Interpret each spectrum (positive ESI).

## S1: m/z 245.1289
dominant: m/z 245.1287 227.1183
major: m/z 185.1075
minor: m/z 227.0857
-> C14H17N2O2+; most likely C14H16N2O2 as [M+H]+. No structure assigned. (p = 0.99). Retention time: 6.0 min.
Ranked candidates for C14H16N2O2 [M+H]+: 3-[2-(2-phenylethyl)-1H-imidazol-5-yl]propanoic acid, O=C(O)CCc1cnc(CCc2ccccc2)[nH]1: 5%; 3-(4-benzyl-5-methyl-1H-imidazol-2-yl)propanoic acid, Cc1[nH]c(CCC(=O)O)nc1Cc1ccccc1: 5%; other: 90%
Peak assignments: 185.1075 C12H13N2+ loss of C2H4O2; 227.1183 C14H15N2O+ loss of H2O; 245.1287 C14H17N2O2+ precursor

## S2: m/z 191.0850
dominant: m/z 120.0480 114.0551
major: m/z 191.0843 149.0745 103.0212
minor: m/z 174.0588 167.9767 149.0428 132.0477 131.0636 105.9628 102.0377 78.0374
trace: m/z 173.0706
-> The ion is C7H15N2O2S+. (p = 1.00). Retention time: 6.0 min.
Peak assignments: 78.0374 C2H8NS+; 102.0377 C4H8NS+ loss of C3H7NO2; 103.0212 C4H7OS+ loss of C3H8N2O; 114.0551 C5H8NO2+ loss of C2H7NS; 120.0480 C4H10NOS+ loss of C3H5NO; 131.0636 C5H11N2S+ loss of C2H4O2; 132.0477 C5H10NOS+ loss of C2H5NO; 149.0745 C5H13N2OS+ loss of C2H2O; 174.0588 C7H12NO2S+ loss of NH3; 191.0843 C7H15N2O2S+ precursor

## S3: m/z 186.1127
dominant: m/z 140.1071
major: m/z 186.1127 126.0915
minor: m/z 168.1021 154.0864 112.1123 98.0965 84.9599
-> The ion is C9H16NO3+. (p = 1.00). Retention time: 6.1 min.
Peak assignments: 98.0965 C6H12N+ loss of C3H4O3; 112.1123 C7H14N+ loss of C2H2O3; 126.0915 C7H12NO+ loss of C2H4O2; 140.1071 C8H14NO+ loss of CH2O2; 154.0864 C8H12NO2+ loss of CH4O; 168.1021 C9H14NO2+ loss of H2O; 186.1127 C9H16NO3+ precursor

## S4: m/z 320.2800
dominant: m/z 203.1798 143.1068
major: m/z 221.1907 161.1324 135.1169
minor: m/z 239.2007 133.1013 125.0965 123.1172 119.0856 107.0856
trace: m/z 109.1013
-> Tentative composition C17H38NO4+. (p = 0.80). Retention time: 6.5 min.
Peak assignments: 107.0856 C8H11+; 109.1013 C8H13+; 119.0856 C9H11+; 123.1172 C9H15+; 125.0965 C8H13O+; 133.1013 C10H13+; 135.1169 C10H15+; 143.1068 C8H15O2+; 161.1324 C12H17+; 203.1798 C15H23+; 221.1907 C15H25O+ loss of C2H13NO3; 239.2007 C15H27O2+ loss of C2H11NO2

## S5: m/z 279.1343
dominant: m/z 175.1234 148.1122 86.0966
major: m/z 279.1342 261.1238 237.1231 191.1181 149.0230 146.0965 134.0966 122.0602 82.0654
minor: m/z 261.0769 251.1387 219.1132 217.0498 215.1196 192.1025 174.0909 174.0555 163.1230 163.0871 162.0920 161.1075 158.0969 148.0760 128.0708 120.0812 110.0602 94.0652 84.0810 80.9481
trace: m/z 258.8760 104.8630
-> Tentative composition C14H19N2O4+. (p = 0.52). Retention time: 6.3 min.
Peak assignments: 82.0654 C5H8N+; 84.0810 C5H10N+; 86.0966 C5H12N+; 94.0652 C6H8N+; 110.0602 C6H8NO+; 120.0812 C8H10N+; 122.0602 C7H8NO+; 128.0708 C6H10NO2+; 134.0966 C9H12N+; 146.0965 C10H12N+; 148.0760 C9H10NO+; 148.1122 C10H14N+; 149.0230 C8H5O3+; 158.0969 C11H12N+; 161.1075 C10H13N2+; 162.0920 C10H12NO+; 163.0871 C9H11N2O+; 163.1230 C10H15N2+; 174.0555 C10H8NO2+; 174.0909 C11H12NO+; 175.1234 C11H15N2+; 191.1181 C11H15N2O+ loss of C3H4O3; 192.1025 C11H14NO2+ loss of C3H5NO2; 219.1132 C12H15N2O2+ loss of C2H4O2; 237.1231 C12H17N2O3+ loss of C2H2O; 251.1387 C13H19N2O3+ loss of CO; 261.1238 C14H17N2O3+ loss of H2O; 279.1342 C14H19N2O4+ precursor

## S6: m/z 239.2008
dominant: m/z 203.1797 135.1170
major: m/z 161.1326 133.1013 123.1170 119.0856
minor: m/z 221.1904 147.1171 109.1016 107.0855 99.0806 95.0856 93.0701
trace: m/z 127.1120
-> The ion is C15H27O2+. (p = 1.00). Retention time: 6.5 min.
Peak assignments: 93.0701 C7H9+; 95.0856 C7H11+; 99.0806 C6H11O+; 107.0855 C8H11+; 109.1016 C8H13+; 119.0856 C9H11+; 123.1170 C9H15+; 127.1120 C8H15O+; 135.1170 C10H15+; 161.1326 C12H17+ loss of C3H10O2; 203.1797 C15H23+ loss of 2 H2O; 221.1904 C15H25O+ loss of H2O

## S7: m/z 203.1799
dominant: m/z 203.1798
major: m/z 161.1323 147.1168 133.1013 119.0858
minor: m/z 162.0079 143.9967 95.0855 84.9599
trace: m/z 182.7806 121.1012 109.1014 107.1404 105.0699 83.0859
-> The ion is C15H23+. (p = 1.00). Retention time: 6.5 min.
Ranked candidates for C15H24O [M+H-H2O]+: CC(C)C1=CC2=C(CCC2(C)O)C(C)CC1: 7%; CC1CCC=C2C(O)CC3C(C3(C)C)C21C: 3%; other: 90%
Peak assignments: 83.0859 C6H11+; 95.0855 C7H11+; 105.0699 C8H9+ loss of C7H14; 109.1014 C8H13+ loss of C7H10; 119.0858 C9H11+ loss of C6H12; 121.1012 C9H13+ loss of C6H10; 133.1013 C10H13+ loss of C5H10; 147.1168 C11H15+ loss of C4H8; 161.1323 C12H17+ loss of C3H6; 203.1798 C15H23+ precursor

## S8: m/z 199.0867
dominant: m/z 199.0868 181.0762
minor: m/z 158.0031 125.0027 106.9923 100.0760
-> C12H11N2O+; most likely C12H10N2O as [M+H]+. No structure assigned. (p = 0.98). Retention time: 6.3 min.
Ranked candidates for C12H10N2O [M+H]+: OCc1nccc2c1[nH]c1ccccc12: 7%; 9H-pyrido[3,4-b]indol-3-ylmethanol, OCc1cc2c(cn1)[nH]c1ccccc12: 5%; 4-Nitrosodiphenylamine, O=Nc1ccc(Nc2ccccc2)cc1: 3%; other: 85%
Peak assignments: 181.0762 C12H9N2+ loss of H2O; 199.0868 C12H11N2O+ precursor

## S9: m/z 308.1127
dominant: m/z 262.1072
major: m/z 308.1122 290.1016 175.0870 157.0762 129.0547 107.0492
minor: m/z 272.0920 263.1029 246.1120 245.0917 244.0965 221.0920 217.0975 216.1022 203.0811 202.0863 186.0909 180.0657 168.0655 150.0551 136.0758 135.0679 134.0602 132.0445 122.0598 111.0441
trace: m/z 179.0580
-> The ion is C15H18NO6+. (p = 0.99). Retention time: 5.7 min.
Peak assignments: 107.0492 C7H7O+; 111.0441 C6H7O2+; 122.0598 C7H8NO+; 129.0547 C6H9O3+; 132.0445 C8H6NO+; 134.0602 C8H8NO+; 135.0679 C8H9NO+•; 136.0758 C8H10NO+; 150.0551 C8H8NO2+; 168.0655 C8H10NO3+; 180.0657 C9H10NO3+; 186.0909 C12H12NO+; 202.0863 C12H12NO2+; 216.1022 C13H14NO2+ loss of C2H4O4; 244.0965 C14H14NO3+ loss of CH2O2 + H2O; 246.1120 C14H16NO3+ loss of CH2O3; 262.1072 C14H16NO4+ loss of CH2O2; 272.0920 C15H14NO4+ loss of 2 H2O; 290.1016 C15H16NO5+ loss of H2O; 308.1122 C15H18NO6+ precursor

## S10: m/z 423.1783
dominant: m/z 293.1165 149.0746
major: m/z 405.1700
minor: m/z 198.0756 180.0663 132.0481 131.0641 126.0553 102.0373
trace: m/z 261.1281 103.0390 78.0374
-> C17H31N2O8S+; most likely C17H30N2O8S as [M+H]+. No structure assigned. (p = 0.99). Retention time: 6.0 min.
Ranked candidates for C17H30N2O8S [M+H]+: CC(C)(CO)C(O)C(=O)NCCC(=O)NCCSC(=O)CC(O)CCC(=O)O: 11%; CC(O)(CC(=O)O)CC(=O)SCCNC(=O)CCNC(=O)C(O)C(C)(C)CO (in silico): 5%; other: 84%
Peak assignments: 78.0374 C2H8NS+; 102.0373 C4H8NS+; 126.0553 C6H8NO2+; 131.0641 C5H11N2S+; 132.0481 C5H10NOS+; 149.0746 C5H13N2OS+; 180.0663 C9H10NO3+; 198.0756 C9H12NO4+; 261.1281 C11H21N2O3S+; 293.1165 C11H21N2O5S+; 405.1700 C17H29N2O7S+ loss of H2O

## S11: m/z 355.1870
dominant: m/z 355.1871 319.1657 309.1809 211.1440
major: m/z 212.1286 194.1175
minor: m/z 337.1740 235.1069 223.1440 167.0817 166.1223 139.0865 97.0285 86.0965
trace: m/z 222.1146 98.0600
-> C17H27N2O6+; most likely C17H26N2O6 as [M+H]+. No structure assigned. (p = 0.84). Retention time: 6.3 min.
Ranked candidates for C17H26N2O6 [M+H]+: CC(C)CC1C(=O)N2CCCC2C2(O)OC(C(=O)O)(C(C)C)C(=O)N12: 27%; other: 73%
Peak assignments: 86.0965 C5H12N+; 97.0285 C5H5O2+; 98.0600 C5H8NO+; 139.0865 C7H11N2O+; 166.1223 C10H16NO+; 167.0817 C8H11N2O2+; 194.1175 C11H16NO2+; 211.1440 C11H19N2O2+; 212.1286 C11H18NO3+; 223.1440 C12H19N2O2+; 309.1809 C16H25N2O4+ loss of CH2O2; 319.1657 C17H23N2O4+ loss of 2 H2O; 355.1871 C17H27N2O6+ precursor

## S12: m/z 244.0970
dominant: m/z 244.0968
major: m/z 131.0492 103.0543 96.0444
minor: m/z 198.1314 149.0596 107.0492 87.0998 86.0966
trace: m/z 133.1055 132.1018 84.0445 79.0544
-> The ion is C14H14NO3+. Class: Phenylpropanoic acids. (p = 0.94). Retention time: 5.7 min.
Peak assignments: 79.0544 C6H7+; 84.0445 C4H6NO+; 96.0444 C5H6NO+; 103.0543 C8H7+; 107.0492 C7H7O+; 131.0492 C9H7O+; 149.0596 C9H9O2+ loss of C5H5NO; 244.0968 C14H14NO3+ precursor

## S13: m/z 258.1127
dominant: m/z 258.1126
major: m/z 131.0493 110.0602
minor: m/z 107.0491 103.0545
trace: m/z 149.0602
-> The ion is C15H16NO3+. (p = 1.00). Retention time: 6.3 min.
Peak assignments: 103.0545 C8H7+; 107.0491 C7H7O+; 110.0602 C6H8NO+; 131.0493 C9H7O+; 149.0602 C9H9O2+; 258.1126 C15H16NO3+ precursor

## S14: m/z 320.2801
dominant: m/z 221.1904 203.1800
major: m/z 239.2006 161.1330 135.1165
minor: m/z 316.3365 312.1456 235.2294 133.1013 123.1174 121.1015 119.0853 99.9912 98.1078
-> Tentative composition C17H38NO4+. (p = 0.80). Retention time: 6.0 min.
Peak assignments: 119.0853 C9H11+; 121.1015 C9H13+; 123.1174 C9H15+; 133.1013 C10H13+; 135.1165 C10H15+; 161.1330 C12H17+; 203.1800 C15H23+; 221.1904 C15H25O+ loss of C2H13NO3; 239.2006 C15H27O2+ loss of C2H11NO2

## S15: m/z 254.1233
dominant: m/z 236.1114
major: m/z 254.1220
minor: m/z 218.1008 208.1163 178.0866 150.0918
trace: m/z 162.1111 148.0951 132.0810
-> Not annotated. Retention time: 6.2 min.

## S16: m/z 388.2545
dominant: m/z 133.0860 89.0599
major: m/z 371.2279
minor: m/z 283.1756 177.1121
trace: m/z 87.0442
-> Octaethylene glycol, OCCOCCOCCOCCOCCOCCOCCOCCO; C16H34O9, [M+NH4]+. No standard was run. (p = 0.91). Retention time: 6.1 min.
Ranked candidates for C16H34O9 [M+NH4]+: Octaethylene glycol, OCCOCCOCCOCCOCCOCCOCCOCCO: 91%; other: 9%
Peak assignments: 87.0442 C4H7O2+; 89.0599 C4H9O2+ (piece *CCOCCO); 133.0860 C6H13O3+ (piece *CCOCCOCCO); 177.1121 C8H17O4+ (piece *CCOCCOCCOCCO); 283.1756 C12H27O7+ (piece *OCCOCCOCCOCCOCCOCCO); 371.2279 C16H35O9+ loss of NH3

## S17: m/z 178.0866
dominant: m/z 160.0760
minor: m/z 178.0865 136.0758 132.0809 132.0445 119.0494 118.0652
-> C10H12NO2+; most likely C10H11NO2 as [M+H]+. No structure assigned. (p = 0.89). Retention time: 6.0 min.
Ranked candidates for C10H11NO2 [M+H]+: 3-(2-hydroxyethyl)-1,3-dihydroindol-2-one, O=C1Nc2ccccc2C1CCO: 9%; 3-hydroxy-1,3,4,5-tetrahydro-1-benzazepin-2-one, O=C1Nc2ccccc2CCC1O: 8%; 3a-Hydroxyfuroindoline, OC12CCOC1Nc1ccccc12: 4%; CC1c2ccccc2NC(=O)C1O (in silico): 3%; other: 76%
Peak assignments: 118.0652 C8H8N+ loss of C2H4O2; 119.0494 C8H7O+ loss of C2H5NO; 132.0445 C8H6NO+ loss of C2H6O; 132.0809 C9H10N+ loss of CH2O2; 136.0758 C8H10NO+ loss of C2H2O; 160.0760 C10H10NO+ loss of H2O; 178.0865 C10H12NO2+ precursor

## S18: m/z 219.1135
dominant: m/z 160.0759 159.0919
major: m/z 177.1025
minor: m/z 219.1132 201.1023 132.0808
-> Level 3: related to the [M+H]+ ion of C5:0 Serotonin, CCCCC(=O)NCCc1c[nH]c2ccc(O)cc12, with -C3H6 (-42.0470 Da). Ion C12H15N2O2+, neutral C12H14N2O2. Retention time: 6.2 min.
Peak assignments: 132.0808 C9H10N+ loss of C3H5NO2; 159.0919 C10H11N2+ loss of C2H4O2; 160.0759 C10H10NO+ loss of C2H5NO; 177.1025 C10H13N2O+ loss of C2H2O; 201.1023 C12H13N2O+ loss of H2O; 219.1132 C12H15N2O2+ precursor

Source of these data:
Species: Fusarium culmorum
Acquired on: Q-Exactive
Preparation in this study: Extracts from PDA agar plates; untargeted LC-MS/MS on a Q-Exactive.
Sample: medium: PDA agar; treatment: monoculture
Data set: Fusarium - Serratia Interaction
